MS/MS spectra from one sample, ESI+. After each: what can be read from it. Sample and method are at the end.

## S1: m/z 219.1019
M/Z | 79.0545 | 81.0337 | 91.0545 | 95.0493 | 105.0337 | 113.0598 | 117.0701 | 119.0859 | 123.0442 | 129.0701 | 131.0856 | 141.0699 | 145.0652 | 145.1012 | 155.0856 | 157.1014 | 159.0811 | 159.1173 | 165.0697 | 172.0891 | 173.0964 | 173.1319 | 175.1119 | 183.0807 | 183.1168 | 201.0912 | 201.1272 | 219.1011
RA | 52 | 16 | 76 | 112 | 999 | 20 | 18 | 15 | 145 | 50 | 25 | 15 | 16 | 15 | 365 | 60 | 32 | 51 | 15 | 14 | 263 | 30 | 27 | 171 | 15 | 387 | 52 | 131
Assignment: Composition C13H15O3+; not identified further. RT = 210 s.
Annotated peaks: 79.0545 C6H7+ loss of C7H8O3; 91.0545 C7H7+ loss of C6H8O3; 95.0493 C6H7O+ loss of C7H8O2; 105.0337 C7H5O+ loss of C6H10O2; 123.0442 C7H7O2+ loss of C6H8O; 129.0701 C10H9+ loss of C3H6O3; 155.0856 C12H11+ loss of CH2O2 + H2O; 157.1014 C12H13+ loss of CH2O3; 173.0964 C12H13O+ loss of CH2O2; 183.0807 C13H11O+ loss of 2 H2O; 201.0912 C13H13O2+ loss of H2O; 219.1011 C13H15O3+ precursor

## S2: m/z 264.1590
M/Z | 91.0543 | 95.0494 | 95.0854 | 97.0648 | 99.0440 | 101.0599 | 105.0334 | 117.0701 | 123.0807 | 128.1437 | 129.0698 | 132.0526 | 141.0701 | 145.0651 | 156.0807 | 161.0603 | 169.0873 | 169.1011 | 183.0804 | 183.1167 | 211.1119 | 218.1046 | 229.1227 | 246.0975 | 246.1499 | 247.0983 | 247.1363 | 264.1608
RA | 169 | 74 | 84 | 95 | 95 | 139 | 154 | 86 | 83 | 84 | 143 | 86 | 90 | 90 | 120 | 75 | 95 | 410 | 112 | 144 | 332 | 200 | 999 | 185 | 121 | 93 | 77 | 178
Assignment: Ion C15H22NO3+, likely [M+NH4]+ of C15H18O3; structure open. RT = 210 s.
Annotated peaks: 91.0543 C7H7+ loss of C8H15NO3; 95.0494 C6H7O+ loss of C9H15NO2; 95.0854 C7H11+ loss of C8H11NO3; 97.0648 C6H9O+ loss of C9H13NO2; 99.0440 C5H7O2+ loss of C10H15NO; 101.0599 C5H9O2+ loss of C10H13NO; 105.0334 C7H5O+ loss of C8H17NO2; 117.0701 C9H9+ loss of C6H13NO3; 129.0698 C10H9+ loss of C5H13NO3; 141.0701 C11H9+ loss of C4H13NO3; 145.0651 C10H9O+ loss of C5H13NO2; 161.0603 C10H9O2+ loss of C5H13NO; 169.1011 C13H13+ loss of C2H9NO3; 183.0804 C13H11O+ loss of C2H11NO2; 183.1167 C14H15+ loss of CH7NO3; 211.1119 C15H15O+ loss of 2 H2O + NH3; 229.1227 C15H17O2+ loss of H2O + NH3; 246.1499 C15H20NO2+ loss of H2O; 264.1608 C15H22NO3+ precursor

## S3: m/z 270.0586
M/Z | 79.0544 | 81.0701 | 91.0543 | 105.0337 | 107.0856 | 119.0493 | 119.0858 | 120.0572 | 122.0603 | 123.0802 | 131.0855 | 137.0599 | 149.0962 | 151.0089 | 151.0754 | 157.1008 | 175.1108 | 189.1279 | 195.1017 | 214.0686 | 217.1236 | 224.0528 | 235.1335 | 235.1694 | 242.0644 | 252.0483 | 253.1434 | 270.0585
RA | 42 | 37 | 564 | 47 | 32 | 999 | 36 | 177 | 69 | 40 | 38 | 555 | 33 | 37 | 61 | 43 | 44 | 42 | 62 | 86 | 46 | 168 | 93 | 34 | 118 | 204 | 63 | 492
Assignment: Ion C15H12NO2S+, likely [M+H]+ of C15H11NO2S; structure open. RT = 213 s.
Structure candidates for C15H11NO2S [M+H]+, most likely first: 9% O=C(COc1nc2ccccc2s1)c1ccccc1 (in silico); 5% 3-phenacyl-1,3-benzothiazol-2-one, O=C(Cn1c(=O)sc2ccccc21)c1ccccc1; 86% none of these
Annotated peaks: 79.0544 C6H7+ loss of C9H5NO2S; 91.0543 C7H7+ loss of C8H5NO2S; 105.0337 C7H5O+ loss of C8H7NOS; 119.0493 C8H7O+ loss of C7H5NOS; 120.0572 C8H8O+•; 122.0603 C7H8NO+ loss of C8H4OS; 214.0686 C13H12NS+ loss of C2O2; 224.0528 C14H10NS+ loss of CH2O2; 242.0644 C14H12NOS+ loss of CO; 252.0483 C15H10NOS+ loss of H2O; 270.0585 C15H12NO2S+ precursor

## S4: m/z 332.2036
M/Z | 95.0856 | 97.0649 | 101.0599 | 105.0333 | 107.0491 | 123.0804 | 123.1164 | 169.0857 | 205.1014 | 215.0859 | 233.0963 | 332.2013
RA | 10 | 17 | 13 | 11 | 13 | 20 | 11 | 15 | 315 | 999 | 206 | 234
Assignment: No annotation. RT = 216 s

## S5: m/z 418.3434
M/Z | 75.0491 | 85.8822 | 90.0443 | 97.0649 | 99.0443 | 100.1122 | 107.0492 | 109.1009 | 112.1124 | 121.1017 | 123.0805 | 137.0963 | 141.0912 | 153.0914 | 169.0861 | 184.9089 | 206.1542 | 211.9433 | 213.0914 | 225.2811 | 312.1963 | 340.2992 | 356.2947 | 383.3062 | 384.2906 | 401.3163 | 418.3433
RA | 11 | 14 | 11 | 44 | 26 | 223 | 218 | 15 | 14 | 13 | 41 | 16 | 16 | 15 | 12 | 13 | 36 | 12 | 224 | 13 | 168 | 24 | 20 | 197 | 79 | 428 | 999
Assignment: Composition C25H44N3O2+; not identified further. RT = 216 s.
Annotated peaks: 97.0649 C6H9O+; 99.0443 C5H7O2+; 100.1122 C6H14N+; 107.0492 C7H7O+; 206.1542 C13H20NO+; 213.0914 C14H13O2+; 340.2992 C24H38N+ loss of CH6N2O2; 356.2947 C24H38NO+ loss of CH6N2O; 383.3062 C25H39N2O+ loss of H2O + NH3; 401.3163 C25H41N2O2+ loss of NH3; 418.3433 C25H44N3O2+ precursor

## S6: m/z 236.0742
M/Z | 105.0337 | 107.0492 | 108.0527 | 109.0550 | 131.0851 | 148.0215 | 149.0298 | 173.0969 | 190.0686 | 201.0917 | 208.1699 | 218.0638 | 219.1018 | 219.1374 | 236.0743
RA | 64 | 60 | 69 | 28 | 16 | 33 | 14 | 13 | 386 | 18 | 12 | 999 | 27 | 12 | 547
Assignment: Ion C12H14NO2S+, likely [M+H]+ of C12H13NO2S; structure open. Likely class: Benzothiazoles. RT = 218 s.
Structure candidates for C12H13NO2S [M+H]+, most likely first: 39% 5-(1,3-benzothiazol-2-yl)pentanoic acid, O=C(O)CCCCc1nc2ccccc2s1; 61% none of these
Annotated peaks: 105.0337 C7H5O+ loss of C5H9NOS; 107.0492 C7H7O+ loss of C5H7NOS; 190.0686 C11H12NS+ loss of CH2O2; 218.0638 C12H12NOS+ loss of H2O; 236.0743 C12H14NO2S+ precursor

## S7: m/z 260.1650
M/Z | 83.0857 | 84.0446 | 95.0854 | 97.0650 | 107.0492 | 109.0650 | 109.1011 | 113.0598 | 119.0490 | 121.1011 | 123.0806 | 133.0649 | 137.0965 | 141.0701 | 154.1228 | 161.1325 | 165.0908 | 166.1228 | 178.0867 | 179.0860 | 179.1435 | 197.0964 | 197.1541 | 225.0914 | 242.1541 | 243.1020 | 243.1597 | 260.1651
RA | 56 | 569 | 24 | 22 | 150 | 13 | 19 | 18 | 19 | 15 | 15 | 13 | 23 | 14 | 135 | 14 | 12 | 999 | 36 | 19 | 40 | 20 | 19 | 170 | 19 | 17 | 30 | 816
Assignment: Composition C16H22NO2+; not identified further. RT = 220 s.
Annotated peaks: 83.0857 C6H11+ loss of C10H11NO2; 84.0446 C4H6NO+ loss of C12H16O; 107.0492 C7H7O+ loss of C9H15NO; 154.1228 C9H16NO+ loss of C7H6O; 166.1228 C10H16NO+ loss of C6H6O; 260.1651 C16H22NO2+ precursor

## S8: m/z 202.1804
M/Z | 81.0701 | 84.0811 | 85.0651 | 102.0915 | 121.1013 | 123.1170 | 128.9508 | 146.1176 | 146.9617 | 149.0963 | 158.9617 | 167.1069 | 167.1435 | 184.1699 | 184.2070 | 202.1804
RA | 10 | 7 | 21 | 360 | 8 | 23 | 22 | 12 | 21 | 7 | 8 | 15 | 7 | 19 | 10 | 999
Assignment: [M+H]+, C11H23NO2, CC1(C)CC(O)CC(C)(C)N1CCO, 4-Hydroxy-1-(2-hydroxyethyl)-2,2,6,6-tetramethylpiperidine [level 2]. RT = 221 s.
Annotated peaks: 81.0701 C6H9+ loss of C5H15NO2; 84.0811 C5H10N+ tetrahydropyridinium (piperidine type); 85.0651 C5H9O+ loss of C6H15NO; 102.0915 C5H12NO+ loss of C6H12O; 123.1170 C9H15+ loss of C2H9NO2; 146.1176 C7H16NO2+ loss of C4H8; 202.1804 C11H24NO2+ precursor

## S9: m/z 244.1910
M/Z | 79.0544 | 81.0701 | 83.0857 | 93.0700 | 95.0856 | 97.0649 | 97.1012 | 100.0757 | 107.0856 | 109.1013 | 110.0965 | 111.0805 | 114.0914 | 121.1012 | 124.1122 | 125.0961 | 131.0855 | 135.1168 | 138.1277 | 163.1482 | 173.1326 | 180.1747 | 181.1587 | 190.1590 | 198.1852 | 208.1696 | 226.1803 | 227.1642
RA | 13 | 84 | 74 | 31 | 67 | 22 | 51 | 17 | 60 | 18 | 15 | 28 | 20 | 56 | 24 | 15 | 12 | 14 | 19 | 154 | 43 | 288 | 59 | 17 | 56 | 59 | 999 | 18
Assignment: Ion C13H26NO3+, likely [M+H]+ of C13H25NO3; structure open. Likely class: Fatty Acyls. RT = 223 s.
Structure candidates for C13H25NO3 [M+H]+, most likely first: 21% 13-amino-13-oxotridecanoic acid, NC(=O)CCCCCCCCCCCC(=O)O (in silico); 79% none of these
Annotated peaks: 81.0701 C6H9+ loss of C7H17NO3; 83.0857 C6H11+ loss of C7H15NO3; 95.0856 C7H11+ loss of C6H15NO3; 97.1012 C7H13+ loss of C6H13NO3; 107.0856 C8H11+ loss of C5H15NO3; 121.1012 C9H13+ loss of C4H13NO3; 163.1482 C12H19+ loss of CH7NO3; 173.1326 C13H17+ loss of H9NO3; 180.1747 C12H22N+ loss of CH2O2 + H2O; 181.1587 C12H21O+ loss of CH5NO2; 198.1852 C12H24NO+ loss of CH2O2; 208.1696 C13H22NO+ loss of 2 H2O; 226.1803 C13H24NO2+ loss of H2O

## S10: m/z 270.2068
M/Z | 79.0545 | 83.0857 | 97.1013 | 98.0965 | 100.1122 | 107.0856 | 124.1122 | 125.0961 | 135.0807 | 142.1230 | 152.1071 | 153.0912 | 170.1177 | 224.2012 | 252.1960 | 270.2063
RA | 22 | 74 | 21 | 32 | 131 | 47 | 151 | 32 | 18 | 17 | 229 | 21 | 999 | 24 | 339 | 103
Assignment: Ion C15H28NO3+, likely [M+H]+ of C15H27NO3; structure open. RT = 224 s.
Annotated peaks: 83.0857 C6H11+ loss of C9H17NO3; 100.1122 C6H14N+ loss of C9H14O3; 107.0856 C8H11+ loss of C7H17NO3; 124.1122 C8H14N+ loss of C7H14O3; 152.1071 C9H14NO+ loss of C6H14O2; 170.1177 C9H16NO2+ loss of C6H12O; 252.1960 C15H26NO2+ loss of H2O; 270.2063 C15H28NO3+ precursor

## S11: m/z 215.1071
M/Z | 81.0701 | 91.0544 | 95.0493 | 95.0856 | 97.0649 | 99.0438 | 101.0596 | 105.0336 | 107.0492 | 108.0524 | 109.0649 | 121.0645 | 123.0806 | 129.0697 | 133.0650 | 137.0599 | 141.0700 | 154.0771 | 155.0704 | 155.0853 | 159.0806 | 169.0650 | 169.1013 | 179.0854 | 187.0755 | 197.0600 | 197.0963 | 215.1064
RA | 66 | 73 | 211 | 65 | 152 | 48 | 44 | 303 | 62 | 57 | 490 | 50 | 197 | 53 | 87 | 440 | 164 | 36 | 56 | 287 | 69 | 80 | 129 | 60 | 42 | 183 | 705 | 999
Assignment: Composition C14H15O2+; not identified further. RT = 224 s.
Annotated peaks: 81.0701 C6H9+ loss of C8H6O2; 91.0544 C7H7+ loss of C7H8O2; 95.0493 C6H7O+ loss of C8H8O; 95.0856 C7H11+ loss of C7H4O2; 97.0649 C6H9O+ loss of C8H6O; 99.0438 C5H7O2+ loss of C9H8; 101.0596 C5H9O2+ loss of C9H6; 105.0336 C7H5O+ loss of C7H10O; 107.0492 C7H7O+ loss of C7H8O; 109.0649 C7H9O+ loss of C7H6O; 121.0645 C8H9O+ loss of C6H6O; 129.0697 C10H9+ loss of C4H6O2; 133.0650 C9H9O+ loss of C5H6O; 137.0599 C8H9O2+ loss of C6H6; 141.0700 C11H9+ loss of C3H6O2; 155.0853 C12H11+ loss of C2H4O2; 159.0806 C11H11O+ loss of C3H4O; 169.0650 C12H9O+ loss of C2H6O; 169.1013 C13H13+ loss of CH2O2; 179.0854 C14H11+ loss of 2 H2O; 187.0755 C12H11O2+ loss of C2H4; 197.0963 C14H13O+ loss of H2O; 215.1064 C14H15O2+ precursor

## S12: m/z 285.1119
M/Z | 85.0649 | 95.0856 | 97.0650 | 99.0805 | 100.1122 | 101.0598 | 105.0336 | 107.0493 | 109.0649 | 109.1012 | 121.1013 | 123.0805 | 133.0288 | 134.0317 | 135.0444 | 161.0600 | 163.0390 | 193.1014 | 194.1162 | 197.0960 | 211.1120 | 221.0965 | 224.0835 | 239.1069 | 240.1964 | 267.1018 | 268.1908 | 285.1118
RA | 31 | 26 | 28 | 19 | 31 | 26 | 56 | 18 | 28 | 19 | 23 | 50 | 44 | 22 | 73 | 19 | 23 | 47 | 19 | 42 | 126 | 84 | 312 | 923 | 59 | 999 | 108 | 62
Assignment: Ion C17H17O4+, likely [M+H]+ of C17H16O4; structure open. RT = 226 s.
Annotated peaks: 105.0336 C7H5O+ loss of C10H12O3; 133.0288 C8H5O2+ loss of C9H12O2; 135.0444 C8H7O2+ loss of C9H10O2; 193.1014 C15H13+ loss of C2H4O4; 197.0960 C14H13O+ loss of C3H4O3; 211.1120 C15H15O+ loss of C2H2O3; 221.0965 C16H13O+ loss of CH2O2 + H2O; 224.0835 C15H12O2+•; 239.1069 C16H15O2+ loss of CH2O2; 267.1018 C17H15O3+ loss of H2O; 285.1118 C17H17O4+ precursor

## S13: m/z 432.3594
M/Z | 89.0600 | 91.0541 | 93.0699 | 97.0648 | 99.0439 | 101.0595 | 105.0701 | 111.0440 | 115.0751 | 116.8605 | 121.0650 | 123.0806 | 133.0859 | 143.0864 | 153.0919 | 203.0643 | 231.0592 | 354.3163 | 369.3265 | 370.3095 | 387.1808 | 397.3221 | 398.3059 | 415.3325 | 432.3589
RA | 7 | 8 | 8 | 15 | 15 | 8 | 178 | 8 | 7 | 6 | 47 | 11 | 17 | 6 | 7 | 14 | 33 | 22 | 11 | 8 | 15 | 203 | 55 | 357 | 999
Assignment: Best ion formula, uncertain: C26H46N3O2+. RT = 228 s.
Annotated peaks: 97.0648 C6H9O+; 99.0439 C5H7O2+; 105.0701 C8H9+; 121.0650 C8H9O+; 354.3163 C25H40N+ loss of CH6N2O2; 397.3221 C26H41N2O+ loss of H2O + NH3; 415.3325 C26H43N2O2+ loss of NH3; 432.3589 C26H46N3O2+ precursor

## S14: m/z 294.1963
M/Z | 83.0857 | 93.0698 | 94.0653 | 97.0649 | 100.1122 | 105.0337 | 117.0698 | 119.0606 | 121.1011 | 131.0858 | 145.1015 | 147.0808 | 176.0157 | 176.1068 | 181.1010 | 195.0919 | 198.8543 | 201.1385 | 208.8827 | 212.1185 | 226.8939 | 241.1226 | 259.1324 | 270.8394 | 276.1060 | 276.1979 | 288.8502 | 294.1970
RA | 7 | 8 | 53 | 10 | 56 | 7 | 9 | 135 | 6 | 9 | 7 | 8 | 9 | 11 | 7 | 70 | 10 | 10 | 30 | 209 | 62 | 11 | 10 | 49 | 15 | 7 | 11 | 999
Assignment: Ion C19H24N3+, likely [M+H]+ of C19H23N3; structure open. RT = 229 s.
Annotated peaks: 93.0698 C7H9+; 94.0653 C6H8N+; 100.1122 C6H14N+ loss of C13H10N2; 117.0698 C9H9+ loss of C10H15N3; 119.0606 C7H7N2+ loss of C12H17N; 131.0858 C10H11+ loss of C9H13N3; 195.0919 C13H11N2+ loss of C6H13N; 201.1385 C13H17N2+ loss of C6H7N; 212.1185 C13H14N3+ loss of C6H10; 294.1970 C19H24N3+ precursor

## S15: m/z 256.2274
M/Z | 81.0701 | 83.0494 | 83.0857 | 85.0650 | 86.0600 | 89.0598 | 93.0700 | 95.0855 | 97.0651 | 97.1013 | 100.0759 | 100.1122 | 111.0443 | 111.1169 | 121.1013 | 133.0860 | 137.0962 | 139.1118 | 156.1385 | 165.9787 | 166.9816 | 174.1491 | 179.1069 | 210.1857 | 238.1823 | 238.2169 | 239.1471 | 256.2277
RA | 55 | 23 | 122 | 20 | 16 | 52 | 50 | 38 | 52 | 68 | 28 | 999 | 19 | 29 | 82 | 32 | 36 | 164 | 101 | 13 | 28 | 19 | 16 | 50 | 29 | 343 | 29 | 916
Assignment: Composition C15H30NO2+; not identified further. RT = 229 s.
Annotated peaks: 81.0701 C6H9+ loss of C9H21NO2; 83.0857 C6H11+ loss of C9H19NO2; 93.0700 C7H9+ loss of C8H21NO2; 97.0651 C6H9O+ loss of C9H21NO; 97.1013 C7H13+ loss of C8H17NO2; 100.1122 C6H14N+ loss of C9H16O2; 121.1013 C9H13+ loss of C6H17NO2; 139.1118 C9H15O+ loss of C6H15NO; 156.1385 C9H18NO+ loss of C6H12O; 210.1857 C13H24NO+ loss of C2H6O; 238.2169 C15H28NO+ loss of H2O; 256.2277 C15H30NO2+ precursor

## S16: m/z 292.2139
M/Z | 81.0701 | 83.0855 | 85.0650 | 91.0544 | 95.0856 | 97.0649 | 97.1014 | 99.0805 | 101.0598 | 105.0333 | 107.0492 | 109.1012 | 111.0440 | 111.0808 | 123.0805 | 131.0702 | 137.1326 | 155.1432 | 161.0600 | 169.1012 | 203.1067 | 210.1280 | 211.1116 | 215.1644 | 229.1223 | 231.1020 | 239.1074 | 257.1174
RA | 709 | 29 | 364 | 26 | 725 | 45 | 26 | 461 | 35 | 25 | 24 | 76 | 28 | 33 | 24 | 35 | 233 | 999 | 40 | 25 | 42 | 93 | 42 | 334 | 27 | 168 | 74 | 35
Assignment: Ion C14H30NO5+, likely [M+NH4]+ of C14H26O5; structure open. RT = 231 s.
Annotated peaks: 81.0701 C6H9+; 85.0650 C5H9O+; 95.0856 C7H11+ loss of C7H19NO5; 97.0649 C6H9O+ loss of C8H21NO4; 99.0805 C6H11O+ loss of C8H19NO4; 109.1012 C8H13+ loss of C6H17NO5; 137.1326 C10H17+ loss of C4H13NO5; 155.1432 C10H19O+ loss of C4H11NO4; 215.1644 C12H23O3+ loss of C2H7NO2

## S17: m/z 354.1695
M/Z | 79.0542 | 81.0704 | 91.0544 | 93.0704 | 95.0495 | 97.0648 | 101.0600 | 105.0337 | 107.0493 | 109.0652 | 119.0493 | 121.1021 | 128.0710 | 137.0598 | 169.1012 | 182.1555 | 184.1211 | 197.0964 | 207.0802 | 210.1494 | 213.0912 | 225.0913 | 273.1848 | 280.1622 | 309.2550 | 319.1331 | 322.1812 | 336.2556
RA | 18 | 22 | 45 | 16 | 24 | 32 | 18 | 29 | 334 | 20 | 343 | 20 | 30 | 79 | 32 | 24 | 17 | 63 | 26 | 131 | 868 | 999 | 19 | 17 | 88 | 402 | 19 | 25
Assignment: Ion C21H24NO4+, likely [M+NH4]+ of C21H20O4; structure open. RT = 233 s.
Annotated peaks: 91.0544 C7H7+; 107.0493 C7H7O+; 119.0493 C8H7O+; 137.0598 C8H9O2+; 197.0964 C14H13O+ loss of C7H11NO3; 213.0912 C14H13O2+ loss of C7H11NO2; 225.0913 C15H13O2+ loss of C6H11NO2; 319.1331 C21H19O3+ loss of H2O + NH3

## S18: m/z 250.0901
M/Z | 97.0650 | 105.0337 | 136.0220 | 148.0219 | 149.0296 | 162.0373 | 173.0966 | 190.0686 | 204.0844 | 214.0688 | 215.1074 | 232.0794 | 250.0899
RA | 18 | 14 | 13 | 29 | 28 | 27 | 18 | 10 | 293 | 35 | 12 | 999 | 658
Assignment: Ion C13H16NO2S+, likely [M+H]+ of C13H15NO2S; structure open. Likely class: Benzothiazoles. RT = 238 s.
Structure candidates for C13H15NO2S [M+H]+, most likely first: 19% 6-(1,3-benzothiazol-2-yl)hexanoic acid, O=C(O)CCCCCc1nc2ccccc2s1 (in silico); 81% none of these
Annotated peaks: 204.0844 C12H14NS+ loss of CH2O2; 232.0794 C13H14NOS+ loss of H2O; 250.0899 C13H16NO2S+ precursor

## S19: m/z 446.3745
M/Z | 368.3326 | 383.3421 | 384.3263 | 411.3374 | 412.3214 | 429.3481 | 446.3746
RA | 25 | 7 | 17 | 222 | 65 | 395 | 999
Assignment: Composition C27H48N3O2+; not identified further. RT = 239 s.
Annotated peaks: 368.3326 C26H42N+ loss of CH6N2O2; 384.3263 C26H42NO+ loss of CH6N2O; 411.3374 C27H43N2O+ loss of H2O + NH3; 429.3481 C27H45N2O2+ loss of NH3; 446.3746 C27H48N3O2+ precursor

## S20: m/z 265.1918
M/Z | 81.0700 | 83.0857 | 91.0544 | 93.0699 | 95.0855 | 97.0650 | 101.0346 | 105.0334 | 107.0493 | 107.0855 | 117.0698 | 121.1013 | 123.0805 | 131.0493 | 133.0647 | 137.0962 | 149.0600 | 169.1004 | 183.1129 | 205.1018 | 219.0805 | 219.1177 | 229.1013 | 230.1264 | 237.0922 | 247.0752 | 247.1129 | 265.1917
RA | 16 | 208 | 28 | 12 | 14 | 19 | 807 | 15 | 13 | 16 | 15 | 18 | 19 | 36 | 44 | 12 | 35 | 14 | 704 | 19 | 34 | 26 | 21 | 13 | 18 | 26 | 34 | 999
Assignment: Composition C15H25N2O2+; not identified further. RT = 240 s.
Annotated peaks: 83.0857 C6H11+ loss of C9H14N2O2; 101.0346 C3H5N2O2+ loss of C12H20; 131.0493 C9H7O+ loss of C6H18N2O; 133.0647 C9H9O+ loss of C6H16N2O; 149.0600 C9H9O2+ loss of C6H16N2; 183.1129 C9H15N2O2+ loss of C6H10; 265.1917 C15H25N2O2+ precursor

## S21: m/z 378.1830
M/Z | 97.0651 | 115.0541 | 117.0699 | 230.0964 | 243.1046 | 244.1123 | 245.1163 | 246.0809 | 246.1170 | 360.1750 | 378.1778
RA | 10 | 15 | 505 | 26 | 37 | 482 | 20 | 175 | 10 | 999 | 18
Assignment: No annotation. RT = 240 s

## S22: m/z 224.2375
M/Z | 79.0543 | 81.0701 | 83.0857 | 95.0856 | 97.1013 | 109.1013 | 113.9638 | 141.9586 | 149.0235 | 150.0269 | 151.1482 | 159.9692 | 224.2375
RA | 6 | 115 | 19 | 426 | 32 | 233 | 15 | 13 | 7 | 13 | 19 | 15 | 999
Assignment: Composition C15H30N+; not identified further. RT = 241 s.
Annotated peaks: 81.0701 C6H9+ loss of C9H21N; 83.0857 C6H11+ loss of C9H19N; 95.0856 C7H11+ loss of C8H19N; 97.1013 C7H13+ loss of C8H17N; 109.1013 C8H13+ loss of C7H17N; 151.1482 C11H19+ loss of C4H11N; 224.2375 C15H30N+ precursor

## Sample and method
Organism: Marinobacter
Acquired on: Q Exactive
Preparation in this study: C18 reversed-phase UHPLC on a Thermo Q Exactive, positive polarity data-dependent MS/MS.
This injection: treatment: iron 3 mM
Data set: Bacterial inhibitory zone exp 20190118
Accession: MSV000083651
